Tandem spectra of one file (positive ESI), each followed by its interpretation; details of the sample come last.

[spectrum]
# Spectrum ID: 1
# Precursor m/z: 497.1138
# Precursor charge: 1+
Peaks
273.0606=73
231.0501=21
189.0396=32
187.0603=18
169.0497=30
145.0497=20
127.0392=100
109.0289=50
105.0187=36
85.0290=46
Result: Tentative composition C18H25O16+. Estimated probability 0.77. RT 362 s.
Assigned peaks: m/z 85.0290 C4H5O2+ | m/z 105.0187 C3H5O4+ | m/z 109.0289 C6H5O2+ | m/z 127.0392 C6H7O3+ | m/z 145.0497 C6H9O4+ | m/z 169.0497 C8H9O4+ | m/z 187.0603 C8H11O5+ | m/z 189.0396 C7H9O6+ | m/z 231.0501 C9H11O7+ | m/z 273.0606 C11H13O8+

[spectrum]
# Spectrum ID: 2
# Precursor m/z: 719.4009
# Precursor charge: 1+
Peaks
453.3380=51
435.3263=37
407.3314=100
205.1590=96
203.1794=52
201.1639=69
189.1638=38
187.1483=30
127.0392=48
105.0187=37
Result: Ion formula C39H59O12+; adduct and structure open. Estimated probability 0.93. RT 368 s.
Assigned peaks: m/z 105.0187 C3H5O4+ | m/z 127.0392 C6H7O3+ | m/z 187.1483 C14H19+ | m/z 189.1638 C14H21+ | m/z 201.1639 C15H21+ | m/z 203.1794 C15H23+ | m/z 205.1590 C14H21O+ | m/z 407.3314 C29H43O+ | m/z 435.3263 C30H43O2+ | m/z 453.3380 C30H45O3+

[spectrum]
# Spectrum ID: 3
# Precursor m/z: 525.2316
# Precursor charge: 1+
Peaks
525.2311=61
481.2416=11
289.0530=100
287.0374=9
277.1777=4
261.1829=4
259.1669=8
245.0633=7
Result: C24H38NaO11+; most likely C24H38O11 as [M+Na]+. No structure assigned. Estimated probability 0.95. RT 319 s.
Assigned peaks: m/z 245.0633 C8H14NaO7+ | m/z 259.1669 C15H24NaO2+ | m/z 277.1777 C15H26NaO3+ | m/z 287.0374 C9H12NaO9+ | m/z 289.0530 C9H14NaO9+ | m/z 481.2416 C23H38NaO9+ loss of CO2 | m/z 525.2311 C24H38NaO11+ (precursor)

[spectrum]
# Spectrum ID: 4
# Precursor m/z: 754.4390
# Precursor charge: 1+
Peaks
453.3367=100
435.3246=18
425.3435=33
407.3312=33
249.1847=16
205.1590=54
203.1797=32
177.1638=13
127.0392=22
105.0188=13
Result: C39H64NO13+; most likely C39H60O13 as [M+NH4]+. No structure assigned. Likely class: Prenol lipids. Estimated probability 0.98. RT 402 s.
Assigned peaks: m/z 105.0188 C3H5O4+ | m/z 127.0392 C6H7O3+ | m/z 177.1638 C13H21+ | m/z 203.1797 C15H23+ | m/z 205.1590 C14H21O+ | m/z 249.1847 C16H25O2+ | m/z 407.3312 C29H43O+ | m/z 425.3435 C29H45O2+ | m/z 453.3367 C30H45O3+

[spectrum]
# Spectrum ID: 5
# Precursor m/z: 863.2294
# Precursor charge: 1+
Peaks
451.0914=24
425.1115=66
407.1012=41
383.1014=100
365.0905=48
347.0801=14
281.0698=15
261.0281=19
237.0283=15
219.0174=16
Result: No annotation. RT 328 s.

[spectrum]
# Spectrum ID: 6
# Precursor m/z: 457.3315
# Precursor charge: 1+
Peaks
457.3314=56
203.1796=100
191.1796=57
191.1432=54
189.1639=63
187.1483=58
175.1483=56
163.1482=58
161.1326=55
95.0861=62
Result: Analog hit: Platanic acid | CC(=O)C1CCC2(C(=O)O)CCC3(C)C(CCC4C5(C)CCC(O)C(C)(C)C5CCC43C)C12 | [M+H]+ | delta -2.0157 | -H2. So [M+H]+ of C29H44O4. Treat the relationship as a lead only. RT 363 s.
Assigned peaks: m/z 95.0861 C7H11+ | m/z 161.1326 C12H17+ | m/z 163.1482 C12H19+ | m/z 175.1483 C13H19+ | m/z 187.1483 C14H19+ | m/z 189.1639 C14H21+ | m/z 191.1432 C13H19O+ | m/z 191.1796 C14H23+ | m/z 203.1796 C15H23+ | m/z 457.3314 C29H45O4+ (precursor)

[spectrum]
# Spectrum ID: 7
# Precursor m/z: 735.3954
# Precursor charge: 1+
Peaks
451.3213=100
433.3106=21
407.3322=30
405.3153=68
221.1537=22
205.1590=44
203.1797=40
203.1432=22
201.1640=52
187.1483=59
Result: Ion formula C39H59O13+; adduct and structure open. Estimated probability 0.93. RT 320 s.
Assigned peaks: m/z 187.1483 C14H19+ | m/z 201.1640 C15H21+ | m/z 203.1432 C14H19O+ | m/z 203.1797 C15H23+ | m/z 205.1590 C14H21O+ | m/z 221.1537 C14H21O2+ | m/z 405.3153 C29H41O+ | m/z 407.3322 C29H43O+ | m/z 433.3106 C30H41O2+ | m/z 451.3213 C30H43O3+

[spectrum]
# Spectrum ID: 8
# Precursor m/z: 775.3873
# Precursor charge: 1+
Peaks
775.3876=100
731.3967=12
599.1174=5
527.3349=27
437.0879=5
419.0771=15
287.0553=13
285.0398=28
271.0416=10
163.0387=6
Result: C39H60NaO14+; most likely C39H60O14 as [M+Na]+. No structure assigned. Estimated probability 0.96. RT 343 s.
Assigned peaks: m/z 163.0387 C9H7O3+ | m/z 285.0398 C15H9O6+ | m/z 287.0553 C15H11O6+ | m/z 419.0771 C23H15O8+ | m/z 527.3349 C30H48NaO6+ | m/z 731.3967 C38H60NaO12+ loss of CO2 | m/z 775.3876 C39H60NaO14+ (precursor)

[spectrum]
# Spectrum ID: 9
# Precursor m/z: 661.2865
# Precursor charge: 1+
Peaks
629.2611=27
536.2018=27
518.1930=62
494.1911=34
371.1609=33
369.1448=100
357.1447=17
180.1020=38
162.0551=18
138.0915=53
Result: C35H41N4O9+; most likely C35H40N4O9 as [M+H]+. No structure assigned. Likely class: Tetrapyrroles and derivatives. Estimated probability 0.99. RT 310 s.
Structure candidates for C35H40N4O9 [M+H]+, most likely first: COC(=O)C1C(=O)c2c([nH]c(Cc3[nH]c(C=O)c(C)c3CCO)c2C)C1c1[nH]c(CC2NC(=O)C(C3CO3)=C2C)c(C)c1CCC(=O)O (in silico), p=10% | other, p=90%
Assigned peaks: m/z 138.0915 C8H12NO+ | m/z 162.0551 C9H8NO2+ | m/z 180.1020 C10H14NO2+ | m/z 357.1447 C19H21N2O5+ | m/z 369.1448 C20H21N2O5+ | m/z 371.1609 C20H23N2O5+ | m/z 494.1911 C26H28N3O7+ | m/z 518.1930 C28H28N3O7+ | m/z 536.2018 C28H30N3O8+ | m/z 629.2611 C34H37N4O8+ loss of CH4O

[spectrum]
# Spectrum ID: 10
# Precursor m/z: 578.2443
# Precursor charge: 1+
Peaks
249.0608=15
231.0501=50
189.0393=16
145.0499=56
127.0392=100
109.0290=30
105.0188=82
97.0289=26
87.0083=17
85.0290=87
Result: C25H40NO14+; most likely C25H36O14 as [M+NH4]+. No structure assigned. Likely class: Organooxygen compounds. Estimated probability 0.99. RT 314 s.
Assigned peaks: m/z 85.0290 C4H5O2+ | m/z 87.0083 C3H3O3+ | m/z 97.0289 C5H5O2+ | m/z 105.0188 C3H5O4+ | m/z 109.0290 C6H5O2+ | m/z 127.0392 C6H7O3+ | m/z 145.0499 C6H9O4+ | m/z 189.0393 C7H9O6+ | m/z 231.0501 C9H11O7+ | m/z 249.0608 C9H13O8+

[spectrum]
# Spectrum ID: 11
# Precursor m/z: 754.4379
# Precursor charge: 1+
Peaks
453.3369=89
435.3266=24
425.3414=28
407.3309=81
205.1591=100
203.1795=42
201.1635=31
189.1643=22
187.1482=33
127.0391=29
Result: C39H64NO13+; most likely C39H60O13 as [M+NH4]+. No structure assigned. Likely class: Prenol lipids. Estimated probability 1.00. RT 367 s.
Assigned peaks: m/z 127.0391 C6H7O3+ | m/z 187.1482 C14H19+ | m/z 189.1643 C14H21+ | m/z 201.1635 C15H21+ | m/z 203.1795 C15H23+ | m/z 205.1591 C14H21O+ | m/z 407.3309 C29H43O+ | m/z 425.3414 C29H45O2+ | m/z 435.3266 C30H43O2+ | m/z 453.3369 C30H45O3+

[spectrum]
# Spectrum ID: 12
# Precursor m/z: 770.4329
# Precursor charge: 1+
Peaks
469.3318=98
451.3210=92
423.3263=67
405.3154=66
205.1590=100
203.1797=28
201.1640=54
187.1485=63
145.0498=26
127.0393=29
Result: C39H64NO14+; most likely C39H60O14 as [M+NH4]+. No structure assigned. Estimated probability 0.98. RT 320 s.
Assigned peaks: m/z 127.0393 C6H7O3+ | m/z 145.0498 C6H9O4+ | m/z 187.1485 C14H19+ | m/z 201.1640 C15H21+ | m/z 203.1797 C15H23+ | m/z 205.1590 C14H21O+ | m/z 405.3154 C29H41O+ | m/z 423.3263 C29H43O2+ | m/z 451.3210 C30H43O3+ | m/z 469.3318 C30H45O4+

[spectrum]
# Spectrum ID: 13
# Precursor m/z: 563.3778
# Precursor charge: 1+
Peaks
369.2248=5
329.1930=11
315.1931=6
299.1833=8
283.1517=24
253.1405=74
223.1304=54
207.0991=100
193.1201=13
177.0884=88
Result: Not annotated. RT 346 s.

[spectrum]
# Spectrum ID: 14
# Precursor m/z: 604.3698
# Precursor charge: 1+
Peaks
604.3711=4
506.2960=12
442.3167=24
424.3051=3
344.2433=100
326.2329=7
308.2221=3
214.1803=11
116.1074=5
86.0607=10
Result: C30H54NO11+; most likely C30H53NO11 as [M+H]+. No structure assigned. Another ion of the same compound would help confirm this. Estimated probability 0.74. RT 365 s.
Assigned peaks: m/z 86.0607 C4H8NO+ | m/z 116.1074 C6H14NO+ | m/z 214.1803 C12H24NO2+ | m/z 326.2329 C18H32NO4+ | m/z 344.2433 C18H34NO5+ | m/z 442.3167 C24H44NO6+ | m/z 506.2960 C24H44NO10+ loss of C6H10O | m/z 604.3711 C30H54NO11+ (precursor)

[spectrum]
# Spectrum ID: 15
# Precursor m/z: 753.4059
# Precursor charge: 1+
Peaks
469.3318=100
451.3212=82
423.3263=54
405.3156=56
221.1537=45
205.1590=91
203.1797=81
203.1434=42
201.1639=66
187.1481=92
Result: C39H61O14+; most likely C39H60O14 as [M+H]+. No structure assigned. Estimated probability 0.96. RT 321 s.
Assigned peaks: m/z 187.1481 C14H19+ | m/z 201.1639 C15H21+ | m/z 203.1434 C14H19O+ | m/z 203.1797 C15H23+ | m/z 205.1590 C14H21O+ | m/z 221.1537 C14H21O2+ | m/z 405.3156 C29H41O+ | m/z 423.3263 C29H43O2+ | m/z 451.3212 C30H43O3+ | m/z 469.3318 C30H45O4+

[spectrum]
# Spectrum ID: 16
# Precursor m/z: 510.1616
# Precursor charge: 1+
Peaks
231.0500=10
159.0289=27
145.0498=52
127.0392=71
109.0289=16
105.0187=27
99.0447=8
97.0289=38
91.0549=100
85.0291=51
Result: C23H28NO12+; most likely C23H24O12 as [M+NH4]+. No structure assigned. Estimated probability 0.99. RT 376 s.
Assigned peaks: m/z 85.0291 C4H5O2+ | m/z 91.0549 C7H7+ | m/z 97.0289 C5H5O2+ | m/z 99.0447 C5H7O2+ | m/z 105.0187 C3H5O4+ | m/z 109.0289 C6H5O2+ | m/z 127.0392 C6H7O3+ | m/z 145.0498 C6H9O4+ | m/z 159.0289 C6H7O5+ | m/z 231.0500 C9H11O7+

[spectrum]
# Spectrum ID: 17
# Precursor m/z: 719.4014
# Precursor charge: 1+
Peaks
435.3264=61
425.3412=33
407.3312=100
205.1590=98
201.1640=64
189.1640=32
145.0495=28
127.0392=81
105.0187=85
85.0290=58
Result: Ion formula C39H59O12+; adduct and structure open. Estimated probability 0.93. RT 333 s.
Assigned peaks: m/z 85.0290 C4H5O2+ | m/z 105.0187 C3H5O4+ | m/z 127.0392 C6H7O3+ | m/z 145.0495 C6H9O4+ | m/z 189.1640 C14H21+ | m/z 201.1640 C15H21+ | m/z 205.1590 C14H21O+ | m/z 407.3312 C29H43O+ | m/z 425.3412 C29H45O2+ | m/z 435.3264 C30H43O2+

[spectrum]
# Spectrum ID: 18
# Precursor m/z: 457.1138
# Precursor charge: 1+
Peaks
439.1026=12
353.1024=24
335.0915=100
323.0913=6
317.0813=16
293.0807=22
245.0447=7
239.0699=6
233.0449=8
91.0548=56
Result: Tentative composition C23H21O10+. Estimated probability 0.51. RT 334 s.
Assigned peaks: m/z 91.0548 C7H7+ | m/z 233.0449 C12H9O5+ | m/z 239.0699 C15H11O3+ | m/z 245.0447 C13H9O5+ | m/z 293.0807 C18H13O4+ | m/z 317.0813 C20H13O4+ | m/z 323.0913 C19H15O5+ | m/z 335.0915 C20H15O5+ | m/z 353.1024 C20H17O6+ | m/z 439.1026 C23H19O9+ loss of H2O

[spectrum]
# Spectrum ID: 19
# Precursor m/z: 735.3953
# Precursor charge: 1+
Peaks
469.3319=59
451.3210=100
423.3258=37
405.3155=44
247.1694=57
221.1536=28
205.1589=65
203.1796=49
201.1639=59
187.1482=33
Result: Ion formula C39H59O13+; adduct and structure open. Estimated probability 0.93. RT 343 s.
Assigned peaks: m/z 187.1482 C14H19+ | m/z 201.1639 C15H21+ | m/z 203.1796 C15H23+ | m/z 205.1589 C14H21O+ | m/z 221.1536 C14H21O2+ | m/z 247.1694 C16H23O2+ | m/z 405.3155 C29H41O+ | m/z 423.3258 C29H43O2+ | m/z 451.3210 C30H43O3+ | m/z 469.3319 C30H45O4+

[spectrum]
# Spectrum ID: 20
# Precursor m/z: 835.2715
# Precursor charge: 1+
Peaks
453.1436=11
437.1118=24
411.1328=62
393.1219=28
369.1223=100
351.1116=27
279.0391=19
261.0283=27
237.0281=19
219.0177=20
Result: Unassigned. RT 361 s.

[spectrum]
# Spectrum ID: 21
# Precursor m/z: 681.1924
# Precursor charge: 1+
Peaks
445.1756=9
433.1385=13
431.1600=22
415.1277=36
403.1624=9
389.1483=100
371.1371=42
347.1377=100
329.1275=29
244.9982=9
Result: Unknown. RT 352 s.

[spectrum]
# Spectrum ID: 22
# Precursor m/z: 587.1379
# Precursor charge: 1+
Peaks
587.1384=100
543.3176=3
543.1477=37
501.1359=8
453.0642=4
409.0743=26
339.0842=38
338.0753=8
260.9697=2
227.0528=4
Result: C26H28NaO14+; most likely C26H28O14 as [M+Na]+. No structure assigned. Likely class: Flavonoids. Estimated probability 0.99. RT 351 s.
Assigned peaks: m/z 227.0528 C8H12NaO6+ | m/z 260.9697 C2H6NaO13+ | m/z 338.0753 C17H15NaO6+• | m/z 339.0842 C17H16NaO6+ | m/z 409.0743 C16H18NaO11+ | m/z 453.0642 C17H18NaO13+ | m/z 501.1359 C23H26NaO11+ loss of C3H2O3 | m/z 543.1477 C25H28NaO12+ loss of CO2 | m/z 587.1384 C26H28NaO14+ (precursor)

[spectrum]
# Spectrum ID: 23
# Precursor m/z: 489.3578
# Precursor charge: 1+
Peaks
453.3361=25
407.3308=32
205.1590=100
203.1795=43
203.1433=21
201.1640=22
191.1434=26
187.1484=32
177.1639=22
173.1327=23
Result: [M+H]+ of C30H48O5: bayogenin, CC1(C)CCC2(C(=O)O)CCC3(C)C(=CCC4C5(C)CC(O)C(O)C(C)(CO)C5CCC43C)C2C1, or an isomer much like it. Estimated probability 0.93. RT 367 s.
Structure candidates for C30H48O5 [M+H]+, most likely first: Asiatic Acid, CC1CCC2(C(=O)O)CCC3(C)C(=CCC4C5(C)CC(O)C(O)C(C)(CO)C5CCC43C)C2C1C, p=30% | bayogenin, CC1(C)CCC2(C(=O)O)CCC3(C)C(=CCC4C5(C)CC(O)C(O)C(C)(CO)C5CCC43C)C2C1, p=26% | euscaphic acid, CC1CCC2(C(=O)O)CCC3(C)C(=CCC4C5(C)CC(O)C(O)C(C)(C)C5CCC43C)C2C1(C)O, p=3% | CC1(C)CCC2(C(=O)O)CCC3(C)C(=CCC4C5(C)CC(O)C(O)(O)C(C)(C)C5CCC43C)C2C1, p=3% | CC1(C)CCC2(C(=O)O)CCC3(C)C(=CCC4C3(C)CCC3C(C)(C)CC(O)C(O)(O)C34C)C2C1, p=3% | other, p=35%
Assigned peaks: m/z 173.1327 C13H17+ | m/z 177.1639 C13H21+ | m/z 187.1484 C14H19+ | m/z 191.1434 C13H19O+ | m/z 201.1640 C15H21+ | m/z 203.1433 C14H19O+ | m/z 203.1795 C15H23+ | m/z 205.1590 C14H21O+ | m/z 407.3308 C29H43O+ loss of CH6O4 | m/z 453.3361 C30H45O3+ loss of 2 H2O

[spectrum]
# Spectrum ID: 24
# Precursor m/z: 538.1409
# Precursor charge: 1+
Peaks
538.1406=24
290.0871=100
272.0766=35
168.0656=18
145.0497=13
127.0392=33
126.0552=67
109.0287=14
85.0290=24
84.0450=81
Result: Tentative composition C20H28NO16+. Estimated probability 0.75. RT 329 s.
Assigned peaks: m/z 84.0450 C4H6NO+ | m/z 85.0290 C4H5O2+ | m/z 109.0287 C6H5O2+ | m/z 126.0552 C6H8NO2+ | m/z 127.0392 C6H7O3+ | m/z 145.0497 C6H9O4+ | m/z 168.0656 C8H10NO3+ | m/z 272.0766 C11H14NO7+ | m/z 290.0871 C11H16NO8+ | m/z 538.1406 C20H28NO16+ (precursor)

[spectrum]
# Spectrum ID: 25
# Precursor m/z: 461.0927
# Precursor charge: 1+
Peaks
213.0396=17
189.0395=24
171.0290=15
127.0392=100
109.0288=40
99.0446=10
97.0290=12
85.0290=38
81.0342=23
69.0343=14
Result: Tentative composition C18H21O14+. Estimated probability 0.75. RT 362 s.
Assigned peaks: m/z 69.0343 C4H5O+ | m/z 81.0342 C5H5O+ | m/z 85.0290 C4H5O2+ | m/z 97.0290 C5H5O2+ | m/z 99.0446 C5H7O2+ | m/z 109.0288 C6H5O2+ | m/z 127.0392 C6H7O3+ | m/z 171.0290 C7H7O5+ | m/z 189.0395 C7H9O6+ | m/z 213.0396 C9H9O6+

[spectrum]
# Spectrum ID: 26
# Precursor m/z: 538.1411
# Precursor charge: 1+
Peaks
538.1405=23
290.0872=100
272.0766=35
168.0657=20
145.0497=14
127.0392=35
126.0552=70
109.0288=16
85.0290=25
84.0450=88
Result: Tentative composition C20H28NO16+. Estimated probability 0.75. RT 361 s.
Assigned peaks: m/z 84.0450 C4H6NO+ | m/z 85.0290 C4H5O2+ | m/z 109.0288 C6H5O2+ | m/z 126.0552 C6H8NO2+ | m/z 127.0392 C6H7O3+ | m/z 145.0497 C6H9O4+ | m/z 168.0657 C8H10NO3+ | m/z 272.0766 C11H14NO7+ | m/z 290.0872 C11H16NO8+ | m/z 538.1405 C20H28NO16+ (precursor)

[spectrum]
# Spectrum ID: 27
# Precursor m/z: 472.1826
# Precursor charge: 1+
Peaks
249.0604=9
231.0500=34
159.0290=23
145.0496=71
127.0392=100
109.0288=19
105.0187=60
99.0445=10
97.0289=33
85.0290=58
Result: C21H30NO11+; most likely C21H26O11 as [M+NH4]+. No structure assigned. Estimated probability 0.99. RT 341 s.
Assigned peaks: m/z 85.0290 C4H5O2+ | m/z 97.0289 C5H5O2+ | m/z 99.0445 C5H7O2+ | m/z 105.0187 C3H5O4+ | m/z 109.0288 C6H5O2+ | m/z 127.0392 C6H7O3+ | m/z 145.0496 C6H9O4+ | m/z 159.0290 C6H7O5+ | m/z 231.0500 C9H11O7+ | m/z 249.0604 C9H13O8+

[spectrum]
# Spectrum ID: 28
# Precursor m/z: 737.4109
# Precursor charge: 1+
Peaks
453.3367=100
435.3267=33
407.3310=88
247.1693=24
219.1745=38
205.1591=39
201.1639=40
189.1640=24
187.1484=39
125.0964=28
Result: C39H61O13+; most likely C39H60O13 as [M+H]+. No structure assigned. Estimated probability 0.99. RT 366 s.
Assigned peaks: m/z 125.0964 C8H13O+ | m/z 187.1484 C14H19+ | m/z 189.1640 C14H21+ | m/z 201.1639 C15H21+ | m/z 205.1591 C14H21O+ | m/z 219.1745 C15H23O+ | m/z 247.1693 C16H23O2+ | m/z 407.3310 C29H43O+ | m/z 435.3267 C30H43O2+ | m/z 453.3367 C30H45O3+

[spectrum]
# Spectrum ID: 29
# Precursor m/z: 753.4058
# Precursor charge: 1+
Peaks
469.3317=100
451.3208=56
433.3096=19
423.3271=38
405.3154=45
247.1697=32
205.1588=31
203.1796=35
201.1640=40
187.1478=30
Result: C39H61O14+; most likely C39H60O14 as [M+H]+. No structure assigned. Estimated probability 0.97. RT 344 s.
Assigned peaks: m/z 187.1478 C14H19+ | m/z 201.1640 C15H21+ | m/z 203.1796 C15H23+ | m/z 205.1588 C14H21O+ | m/z 247.1697 C16H23O2+ | m/z 405.3154 C29H41O+ | m/z 423.3271 C29H43O2+ | m/z 433.3096 C30H41O2+ | m/z 451.3208 C30H43O3+ | m/z 469.3317 C30H45O4+

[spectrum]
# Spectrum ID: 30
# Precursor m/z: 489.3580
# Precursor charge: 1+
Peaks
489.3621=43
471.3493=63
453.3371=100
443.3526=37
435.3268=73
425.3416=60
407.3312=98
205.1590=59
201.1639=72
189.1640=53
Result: Ion formula C30H49O5+; adduct and structure open. Likely class: Prenol lipids. Estimated probability 1.00. RT 329 s.
Assigned peaks: m/z 189.1640 C14H21+ | m/z 201.1639 C15H21+ | m/z 205.1590 C14H21O+ | m/z 407.3312 C29H43O+ loss of CH6O4 | m/z 425.3416 C29H45O2+ loss of CH2O2 + H2O | m/z 435.3268 C30H43O2+ loss of 3 H2O | m/z 443.3526 C29H47O3+ loss of CH2O2 | m/z 453.3371 C30H45O3+ loss of 2 H2O | m/z 471.3493 C30H47O4+ loss of H2O | m/z 489.3621 C30H49O5+ (precursor)

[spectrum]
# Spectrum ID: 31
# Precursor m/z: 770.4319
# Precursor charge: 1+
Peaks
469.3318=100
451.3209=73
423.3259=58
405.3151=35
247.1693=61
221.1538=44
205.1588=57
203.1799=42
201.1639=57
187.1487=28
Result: C39H64NO14+; most likely C39H60O14 as [M+NH4]+. No structure assigned. Estimated probability 0.98. RT 344 s.
Assigned peaks: m/z 187.1487 C14H19+ | m/z 201.1639 C15H21+ | m/z 203.1799 C15H23+ | m/z 205.1588 C14H21O+ | m/z 221.1538 C14H21O2+ | m/z 247.1693 C16H23O2+ | m/z 405.3151 C29H41O+ | m/z 423.3259 C29H43O2+ | m/z 451.3209 C30H43O3+ | m/z 469.3318 C30H45O4+

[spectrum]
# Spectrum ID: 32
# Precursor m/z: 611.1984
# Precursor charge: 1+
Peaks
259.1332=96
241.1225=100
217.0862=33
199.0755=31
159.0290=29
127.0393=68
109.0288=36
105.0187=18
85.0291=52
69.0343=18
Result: C28H35O15+; most likely C28H34O15 as [M+H]+. No structure assigned. Estimated probability 0.96. RT 361 s.
Assigned peaks: m/z 69.0343 C4H5O+ | m/z 85.0291 C4H5O2+ | m/z 105.0187 C3H5O4+ | m/z 109.0288 C6H5O2+ | m/z 127.0393 C6H7O3+ | m/z 159.0290 C6H7O5+ | m/z 199.0755 C13H11O2+ | m/z 217.0862 C13H13O3+ | m/z 241.1225 C16H17O2+ | m/z 259.1332 C16H19O3+

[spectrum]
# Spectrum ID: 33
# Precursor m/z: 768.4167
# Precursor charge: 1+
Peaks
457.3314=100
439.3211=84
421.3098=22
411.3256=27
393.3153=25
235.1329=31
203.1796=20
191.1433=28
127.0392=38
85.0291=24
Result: [M+NH4]+ of C39H58O14: CC1(C)CCC2(C(=O)O)CCC3(C)C(=CCC4C5(C)CC(O)C(O)C(C)(C(=O)OC6OC(COC(=O)CC(=O)O)C(O)C(O)C6O)C5CCC43C)C2C1, or an isomer much like it. Estimated probability 0.91. RT 364 s.
Structure candidates for C39H58O14 [M+NH4]+, most likely first: CC1(C)CCC2(C(=O)O)CCC3(C)C(=CCC4C5(C)CC(O)C(O)C(C)(C(=O)OC6OC(COC(=O)CC(=O)O)C(O)C(O)C6O)C5CCC43C)C2C1, p=48% | other, p=52%
Assigned peaks: m/z 85.0291 C4H5O2+ | m/z 127.0392 C6H7O3+ | m/z 191.1433 C13H19O+ | m/z 203.1796 C15H23+ | m/z 235.1329 C14H19O3+ | m/z 393.3153 C28H41O+ | m/z 411.3256 C28H43O2+ | m/z 421.3098 C29H41O2+ | m/z 439.3211 C29H43O3+ | m/z 457.3314 C29H45O4+

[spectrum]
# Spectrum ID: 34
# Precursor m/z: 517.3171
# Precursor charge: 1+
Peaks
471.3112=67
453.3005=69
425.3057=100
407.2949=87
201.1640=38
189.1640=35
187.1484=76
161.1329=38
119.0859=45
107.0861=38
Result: C30H45O7+; most likely C30H44O7 as [M+H]+. No structure assigned. Estimated probability 0.95. RT 339 s.
Assigned peaks: m/z 107.0861 C8H11+ | m/z 119.0859 C9H11+ | m/z 161.1329 C12H17+ | m/z 187.1484 C14H19+ | m/z 189.1640 C14H21+ | m/z 201.1640 C15H21+ | m/z 407.2949 C28H39O2+ | m/z 425.3057 C28H41O3+ loss of C2H4O4 | m/z 453.3005 C29H41O4+ loss of CH2O2 + H2O | m/z 471.3112 C29H43O5+ loss of CH2O2

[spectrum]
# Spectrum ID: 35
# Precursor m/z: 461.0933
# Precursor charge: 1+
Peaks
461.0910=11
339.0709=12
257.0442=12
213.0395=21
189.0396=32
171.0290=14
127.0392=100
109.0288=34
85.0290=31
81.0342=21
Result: Tentative composition C18H21O14+. Estimated probability 0.75. RT 329 s.
Assigned peaks: m/z 81.0342 C5H5O+ | m/z 85.0290 C4H5O2+ | m/z 109.0288 C6H5O2+ | m/z 127.0392 C6H7O3+ | m/z 171.0290 C7H7O5+ | m/z 189.0396 C7H9O6+ | m/z 213.0395 C9H9O6+ | m/z 339.0709 C15H15O9+ | m/z 461.0910 C18H21O14+ (precursor)

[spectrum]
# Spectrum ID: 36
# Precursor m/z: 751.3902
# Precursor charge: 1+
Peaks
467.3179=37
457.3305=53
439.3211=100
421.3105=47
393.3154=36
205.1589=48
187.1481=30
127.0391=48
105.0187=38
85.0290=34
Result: C39H59O14+; most likely C39H58O14 as [M+H]+. No structure assigned. Estimated probability 0.95. RT 366 s.
Structure candidates for C39H58O14 [M+H]+, most likely first: CC1(C)CCC2(C(=O)O)CCC3(C)C(=CCC4C5(C)CC(O)C(O)C(C)(C(=O)OC6OC(COC(=O)CC(=O)O)C(O)C(O)C6O)C5CCC43C)C2C1, p=10% | other, p=90%
Assigned peaks: m/z 85.0290 C4H5O2+ | m/z 105.0187 C3H5O4+ | m/z 127.0391 C6H7O3+ | m/z 187.1481 C14H19+ | m/z 205.1589 C14H21O+ | m/z 393.3154 C28H41O+ | m/z 421.3105 C29H41O2+ | m/z 439.3211 C29H43O3+ | m/z 457.3305 C29H45O4+ | m/z 467.3179 C30H43O4+

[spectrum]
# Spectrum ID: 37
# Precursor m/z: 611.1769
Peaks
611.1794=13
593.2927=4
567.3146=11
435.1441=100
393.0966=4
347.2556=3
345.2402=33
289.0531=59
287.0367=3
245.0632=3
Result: No confident match or formula. RT 345 s.

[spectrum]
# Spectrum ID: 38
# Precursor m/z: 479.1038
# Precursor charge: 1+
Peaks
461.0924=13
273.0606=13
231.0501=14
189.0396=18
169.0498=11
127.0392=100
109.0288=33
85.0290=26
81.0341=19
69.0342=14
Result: Tentative composition C18H23O15+. Estimated probability 0.77. RT 363 s.
Assigned peaks: m/z 69.0342 C4H5O+ | m/z 81.0341 C5H5O+ | m/z 85.0290 C4H5O2+ | m/z 109.0288 C6H5O2+ | m/z 127.0392 C6H7O3+ | m/z 169.0498 C8H9O4+ | m/z 189.0396 C7H9O6+ | m/z 231.0501 C9H11O7+ | m/z 273.0606 C11H13O8+ | m/z 461.0924 C18H21O14+ loss of H2O

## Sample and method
Organism or sample type: Monarda punctata
Mass spectrometer: Orbitrap Fusion
Material: leaf
Setting: botanical garden, adult live plants
Dataset: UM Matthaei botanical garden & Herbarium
Tags: Plant peptides
